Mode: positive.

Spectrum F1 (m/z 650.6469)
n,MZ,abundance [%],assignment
1,264.2692,100,C18H34N+
2,265.2726,21,
3,278.2849,15,C19H36N+
4,252.2691,12,C17H34N+
5,282.2798,11,C18H36NO+
6,82.0654,6,C5H8N+
7,236.2377,5,C16H30N+
8,250.2536,5,C17H32N+
9,292.3005,4,C20H38N+
10,81.0702,4,C6H9+
Interpretation: ceramide; Cer 18:1;O2/24:0; C42H83NO3; [M+H]+. Eluted at 7.0 min.

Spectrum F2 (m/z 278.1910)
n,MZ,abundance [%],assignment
1,278.1910,100,C20H24N+ (precursor)
2,233.1330,44,C18H17+ (C2H7N lost)
3,91.0545,43,C7H7+
4,105.0703,37,C8H9+
5,117.0704,33,C9H9+
6,219.0575,15,
7,191.0865,14,C15H11+ (C5H13N lost)
8,84.0810,12,C5H10N+
9,234.1362,10,
10,155.0860,9,C12H11+
Interpretation: Ion formula C20H24N+; adduct and structure open. Likely class: Dibenzocycloheptenes. Confidence 1.00. Eluted at 7.4 min.

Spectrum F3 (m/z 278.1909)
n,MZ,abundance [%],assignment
1,278.1908,100,C20H24N+ (precursor)
2,233.1329,45,C18H17+ (C2H7N lost)
3,91.0544,34,C7H7+
4,105.0703,31,C8H9+
5,117.0703,26,C9H9+
6,219.0575,20,
7,191.0865,14,C15H11+ (C5H13N lost)
8,84.0811,9,C5H10N+
9,155.0859,9,C12H11+
10,234.1364,8,
Interpretation: Ion formula C20H24N+; adduct and structure open. Likely class: Dibenzocycloheptenes. Confidence 1.00. Eluted at 6.8 min.

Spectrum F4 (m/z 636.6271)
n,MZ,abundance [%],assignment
1,264.2692,100,C18H34N+
2,268.3004,29,C18H38N+
3,265.2726,22,
4,278.2848,13,C19H36N+
5,282.2798,12,C18H36NO+
6,252.2692,12,C17H34N+
7,250.2535,9,C17H32N+
8,269.3039,8,
9,368.3894,8,C24H50NO+
10,284.2954,7,C18H38NO+
Interpretation: [M+H]+ of Cer 18:1;O2/23:0, C41H81NO3 (rule-based lipid annotation). Double-bond positions are not determined. Eluted at 7.0 min.

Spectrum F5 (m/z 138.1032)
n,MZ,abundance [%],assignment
1,138.1032,100,C7H12N3+ (precursor)
2,97.0762,12,C5H9N2+ (C2H3N lost)
3,121.0764,6,C7H9N2+ (NH3 lost)
4,98.0714,5,C4H8N3+ (C3H4 lost)
5,57.0452,4,C2H5N2+ (C5H7N lost)
6,122.0716,3,C6H8N3+ (CH4 lost)
7,96.0809,3,C6H10N+ (CH2N2 lost)
8,98.0966,2,C6H12N+ (CN2 lost)
9,98.0602,2,
10,56.0500,2,C3H6N+ (C4H6N2 lost)
Interpretation: Ion formula C7H12N3+; adduct and structure open. Confidence 0.92. Eluted at 7.7 min.

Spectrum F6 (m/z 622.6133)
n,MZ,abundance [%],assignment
1,264.2692,100,C18H34N+
2,265.2726,20,
3,282.2797,14,C18H36NO+
4,250.2535,13,C17H32N+
5,268.3004,10,C18H38N+
6,252.2692,9,C17H34N+
7,236.2377,6,C16H30N+
8,82.0654,5,C5H8N+
9,266.2858,3,
10,310.3109,3,
Interpretation: Level 3: Cer 18:1;O2/22:0 | C40H79NO3 | [M+H]+. Eluted at 6.8 min.

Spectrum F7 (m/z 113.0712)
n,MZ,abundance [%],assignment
1,59.0609,100,C2H7N2+ (C3H2O lost)
2,113.0712,85,C5H9N2O+ (precursor)
3,73.0764,43,
4,71.0608,41,C3H7N2+ (C2H2O lost)
5,72.0811,38,
6,69.0451,16,C3H5N2+ (C2H4O lost)
7,56.0500,14,C3H6N+ (C2H3NO lost)
8,70.0655,11,C4H8N+ (HNCO lost)
9,68.0499,10,C4H6N+ (CH3NO lost)
10,55.0184,10,C3H3O+ (C2H6N2 lost)
Interpretation: Ion C5H9N2O+, likely [M+H]+ of C5H8N2O; structure open. Confidence 0.79. Eluted at 7.7 min.
Candidates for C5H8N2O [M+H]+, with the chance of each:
- 2-methyl-4,5-dihydro-1H-pyrimidin-6-one, CC1=NCCC(=O)N1 0.18
- N-(1-aminoethylidene)prop-2-enamide, C=CC(=O)N=C(C)N 0.04
- 6-Methyl-2,3,4,5-tetrahydropyridazin-3-one, CC1=NNC(=O)CC1 0.04
- something else 0.74

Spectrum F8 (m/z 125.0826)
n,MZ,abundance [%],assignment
1,125.0827,100,C5H9N4+ (precursor)
2,83.0606,20,C4H7N2+ (CH2N2 lost)
3,107.0607,11,
4,84.0558,9,C3H6N3+ (C2H3N lost)
5,85.0762,8,C4H9N2+ (CN2 lost)
6,84.0809,2,
7,59.0609,2,C2H7N2+ (C3H2N2 lost)
Interpretation: Ion formula C5H9N4+; adduct and structure open. Confidence 1.00. Eluted at 7.7 min.

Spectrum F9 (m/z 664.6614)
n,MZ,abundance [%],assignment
1,250.2533,100,C17H32N+
2,264.2690,27,C18H34N+
3,251.2568,18,
4,268.2639,12,C17H34NO+
5,496.2694,9,
6,238.2533,8,C16H32N+
7,292.3004,8,C20H38N+
8,82.0654,7,C5H8N+
9,278.2849,7,C19H36N+
10,95.0857,6,C7H11+
Interpretation: Ion C43H86NO3+, likely [M+H]+ of C43H85NO3; structure open. Confidence 0.97. Eluted at 7.6 min.

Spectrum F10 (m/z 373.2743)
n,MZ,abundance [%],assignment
1,355.2639,100,C24H35O2+ (H2O lost)
2,159.1171,37,C12H15+
3,147.1174,33,C11H15+
4,135.1174,19,C10H15+
5,356.2666,18,
6,81.0701,18,C6H9+
7,95.0858,17,C7H11+
8,90.9767,17,
9,373.2742,16,C24H37O3+ (precursor)
10,161.1330,16,C12H17+
Interpretation: Ion formula C24H37O3+; adduct and structure open. Likely class: Steroids and steroid derivatives. Confidence 1.00. Eluted at 8.0 min.

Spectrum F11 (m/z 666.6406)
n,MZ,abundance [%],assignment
1,236.2378,100,C16H30N+
2,264.2691,93,C18H34N+
3,60.0449,58,C2H6NO+
4,284.2954,46,C18H38NO+
5,250.2535,42,C17H32N+
6,95.0858,38,C7H11+
7,266.2848,35,C18H36N+
8,81.0702,35,C6H9+
9,648.6262,27,
10,252.2693,23,C17H34N+
Interpretation: Ion formula C42H84NO4+; adduct and structure open. Confidence 1.00. Eluted at 7.1 min.

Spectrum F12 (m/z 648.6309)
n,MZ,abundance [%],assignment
1,264.2692,100,C18H34N+
2,265.2726,16,
3,282.2798,11,C18H36NO+
4,252.2691,9,C17H34N+
5,278.2848,8,C19H36N+
6,82.0654,5,C5H8N+
7,236.2380,2,
8,81.0702,2,
9,95.0858,2,
10,250.2536,2,
Interpretation: [M+H]+ of Cer 18:1;O2/24:1, C42H81NO3 (rule-based lipid annotation). Eluted at 7.0 min.

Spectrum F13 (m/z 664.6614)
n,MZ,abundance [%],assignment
1,250.2535,100,C17H32N+
2,264.2691,45,C18H34N+
3,251.2570,19,
4,236.2379,12,C16H30N+
5,278.2848,12,C19H36N+
6,268.2641,12,C17H34NO+
7,95.0857,11,C7H11+
8,292.3004,9,C20H38N+
9,60.0450,9,C2H6NO+
10,238.2539,8,C16H32N+
Interpretation: Level 3: Cer 43:1;O2 | C43H85NO3 | [M+H]+. Eluted at 7.3 min.

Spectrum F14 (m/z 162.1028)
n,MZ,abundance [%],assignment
1,83.0606,100,C4H7N2+ (C5H5N lost)
2,124.0874,79,C6H10N3+ (C3H2 lost)
3,148.0874,70,C8H10N3+ (CH2 lost)
4,125.0827,51,
5,142.9674,36,
6,59.0609,22,C2H7N2+
7,107.0607,17,C6H7N2+ (C3H5N lost)
8,123.0921,17,C7H11N2+ (C2HN lost)
9,147.0922,12,
10,149.0827,9,
Interpretation: Ion formula C9H12N3+; adduct and structure open. Confidence 0.92. Eluted at 7.7 min.

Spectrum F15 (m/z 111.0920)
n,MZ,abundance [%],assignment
1,111.0920,100,C6H11N2+ (precursor)
2,70.0655,17,C4H8N+ (C2H3N lost)
3,69.0451,3,C3H5N2+ (C3H6 lost)
4,87.0042,1,
5,71.0608,1,C3H7N2+ (C3H4 lost)
6,83.0606,1,C4H7N2+ (C2H4 lost)
7,71.0688,1,
8,59.0609,1,C2H7N2+ (C4H4 lost)
9,93.0449,1,
Interpretation: Ion formula C6H11N2+; adduct and structure open. Confidence 1.00. Eluted at 7.7 min.

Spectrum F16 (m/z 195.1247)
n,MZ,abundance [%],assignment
1,136.0876,100,C7H10N3+ (C2H5NO lost)
2,150.1030,50,C8H12N3+ (CH3NO lost)
3,153.0775,42,C6H9N4O+ (C3H6 lost)
4,126.0667,29,C5H8N3O+ (C4H7N lost)
5,112.0509,25,C4H6N3O+ (C5H9N lost)
6,178.0981,25,C9H12N3O+ (NH3 lost)
7,89.0599,24,
8,137.0717,22,C7H9N2O+ (C2H6N2 lost)
9,154.0980,21,C7H12N3O+ (C2H3N lost)
10,195.1242,20,C9H15N4O+ (precursor)
Interpretation: Ion formula probably C9H15N4O+. This ion alone may not settle the call. Confidence 0.62. Eluted at 7.3 min.

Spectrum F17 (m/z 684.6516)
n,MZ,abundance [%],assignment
1,60.0449,100,C2H6NO+
2,282.2797,80,C18H36NO+
3,264.2691,45,C18H34N+
4,300.2903,24,C18H38NO2+
5,666.6412,23,C42H84NO4+ (H2O lost)
6,283.2831,16,
7,667.6446,14,
8,86.0603,13,C4H8NO+
9,265.2532,11,C18H33O+
10,252.2691,10,C17H34N+
Interpretation: Ion formula C42H86NO5+; adduct and structure open. Likely class: Sphingolipids. Confidence 1.00. Eluted at 7.1 min.

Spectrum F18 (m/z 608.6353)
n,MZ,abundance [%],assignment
1,268.3005,100,C18H38N+
2,340.3580,26,C22H46NO+
3,592.6032,21,C39H78NO2+ (CH4 lost)
4,269.3039,21,
5,240.2691,20,C16H34N+
6,256.2640,18,C16H34NO+
7,254.2848,15,C17H36N+
8,354.3739,15,C23H48NO+
9,590.6248,13,C40H80NO+ (H2O lost)
10,238.2535,12,C16H32N+
Interpretation: Ion C40H82NO2+, likely [M+H]+ of C40H81NO2; structure open. Confidence 0.72. Eluted at 7.3 min.
Candidates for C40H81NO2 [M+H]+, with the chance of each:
- N-[(2S,3R)-3-hydroxyoctadecan-2-yl]docosanamide, CCCCCCCCCCCCCCCCCCCCCC(=O)NC(C)C(O)CCCCCCCCCCCCCCC 0.14
- something else 0.86

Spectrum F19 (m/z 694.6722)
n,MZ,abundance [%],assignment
1,264.2691,100,C18H34N+
2,292.3004,78,C20H38N+
3,60.0449,35,C2H6NO+
4,310.3111,21,C20H40NO+
5,265.2726,17,
6,282.2798,16,C18H36NO+
7,293.3037,14,
8,252.2691,14,C17H34N+
9,95.0858,14,C7H11+
10,280.3004,13,C19H38N+
Interpretation: Ion C44H88NO4+, likely [M+H]+ of C44H87NO4; structure open. Likely class: Sphingolipids. Confidence 0.92. Eluted at 7.4 min.

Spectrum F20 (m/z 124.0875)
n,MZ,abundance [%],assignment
1,124.0875,100,C6H10N3+ (precursor)
2,82.0528,22,
3,83.0606,7,C4H7N2+ (C2H3N lost)
4,84.0446,3,
5,83.0563,3,
6,107.0607,1,C6H7N2+ (NH3 lost)
7,81.0450,1,
Interpretation: Ion formula C6H10N3+; adduct and structure open. Confidence 0.99. Eluted at 6.7 min.

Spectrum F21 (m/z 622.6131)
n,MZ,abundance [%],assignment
1,264.2691,100,C18H34N+
2,236.2378,29,C16H30N+
3,265.2726,20,
4,250.2534,14,C17H32N+
5,268.3003,11,C18H38N+
6,282.2797,11,C18H36NO+
7,252.2691,9,C17H34N+
8,82.0654,7,C5H8N+
9,237.2413,5,
10,254.2483,4,
Interpretation: [M+H]+ of Cer 18:1;O2/22:0, C40H79NO3 (rule-based lipid annotation). Eluted at 7.2 min.

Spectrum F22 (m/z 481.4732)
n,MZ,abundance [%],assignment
1,226.2170,100,C14H28NO+
2,282.2797,86,C18H36NO+
3,225.2330,29,C14H29N2+
4,281.2956,29,C18H37N2+
5,243.2436,24,C14H31N2O+
6,283.2831,19,
7,299.3062,18,C18H39N2O+
8,227.2204,16,
9,198.1861,14,C12H24NO+
10,310.3110,11,C20H40NO+
Interpretation: Ion C30H61N2O2+, likely [M+H]+ of C30H60N2O2; structure open. Confidence 0.97. Eluted at 6.8 min.
Candidates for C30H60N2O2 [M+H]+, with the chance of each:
- CCCCCCCCCCCCCCCC(=O)NCCNC(=O)CCCCCCCCCCC (in silico) 0.18
- something else 0.82

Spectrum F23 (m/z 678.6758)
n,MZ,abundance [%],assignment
1,292.3005,100,C20H38N+
2,264.2691,96,C18H34N+
3,184.0741,41,
4,293.3039,23,
5,284.2954,23,C18H38NO+
6,265.2726,22,
7,250.2535,20,C17H32N+
8,282.2801,17,C18H36NO+
9,95.0858,16,C7H11+
10,662.6838,16,
Interpretation: Lipid: Cer 44:1;O2 (C44H87NO3, [M+H]+). Eluted at 6.9 min.

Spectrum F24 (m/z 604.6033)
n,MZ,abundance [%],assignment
1,264.2692,100,C18H34N+
2,236.2378,33,C16H30N+
3,265.2726,19,
4,250.2535,13,C17H32N+
5,252.2692,10,C17H34N+
6,282.2797,10,C18H36NO+
7,82.0654,8,C5H8N+
8,237.2412,6,
9,254.2484,4,
10,81.0702,3,
Interpretation: [M+H-H2O]+ of Cer 40:1;O2, C40H79NO3 (rule-based lipid annotation). Eluted at 7.3 min.

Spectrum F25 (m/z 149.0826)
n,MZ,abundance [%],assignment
1,67.0295,100,C3H3N2+ (C4H6N2 lost)
2,149.0827,46,C7H9N4+ (precursor)
3,109.0765,26,C6H9N2+ (CN2 lost)
4,108.0560,14,C5H6N3+ (C2H3N lost)
5,87.0043,8,
6,108.0686,6,
7,68.0499,5,C4H6N+ (C3H3N3 lost)
8,110.0843,4,
9,107.0607,4,
10,110.0205,4,
Interpretation: Ion formula C7H9N4+; adduct and structure open. Confidence 0.99. Eluted at 6.8 min.
Candidates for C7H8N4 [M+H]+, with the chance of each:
- (2,6-dimethylpyrimidin-4-yl)cyanamide, Cc1cc(NC#N)nc(C)n1 0.07
- 5,7-dimethyl-[1,2,4]triazolo[1,5-a]pyrimidine, Cc1cc(C)n2ncnc2n1 0.03
- something else 0.90

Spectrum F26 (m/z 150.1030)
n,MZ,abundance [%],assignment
1,150.1030,100,C8H12N3+ (precursor)
2,109.0764,30,C6H9N2+ (C2H3N lost)
3,133.0766,26,C8H9N2+ (NH3 lost)
4,87.0042,26,
5,110.0841,19,
6,69.0451,14,C3H5N2+ (C5H7N lost)
7,134.0718,13,C7H8N3+ (CH4 lost)
8,110.0604,12,
9,110.0715,10,C5H8N3+ (C3H4 lost)
10,83.0606,10,C4H7N2+ (C4H5N lost)
Interpretation: Ion formula C8H12N3+; adduct and structure open. Confidence 0.99. Eluted at 7.7 min.

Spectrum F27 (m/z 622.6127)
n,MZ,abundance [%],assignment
1,264.2690,100,C18H34N+
2,236.2377,36,C16H30N+
3,265.2724,21,
4,268.3002,14,C18H38N+
5,250.2534,14,C17H32N+
6,282.2796,11,C18H36NO+
7,252.2691,10,C17H34N+
8,82.0654,7,C5H8N+
9,237.2411,6,
10,254.2483,4,
Interpretation: Lipid: Cer 40:1;O2 (C40H79NO3, [M+H]+). Eluted at 7.5 min.

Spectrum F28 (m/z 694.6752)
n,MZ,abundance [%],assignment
1,292.3006,100,C20H38N+
2,264.2692,70,C18H34N+
3,60.0450,29,C2H6NO+
4,280.3005,27,C19H38N+
5,293.3042,24,
6,95.0858,17,C7H11+
7,252.2690,14,C17H34N+
8,81.0702,14,C6H9+
9,310.3112,13,C20H40NO+
10,265.2726,13,
Interpretation: Ion C44H88NO4+, likely [M+H]+ of C44H87NO4; structure open. Likely class: Sphingolipids. Confidence 0.91. Eluted at 6.9 min.

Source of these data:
Mass spectrometer: Q-Exactive
Run type: blank
Data set: assorted dataset
Tags: hypoxia atherosclerosis sleep apnea
Accession: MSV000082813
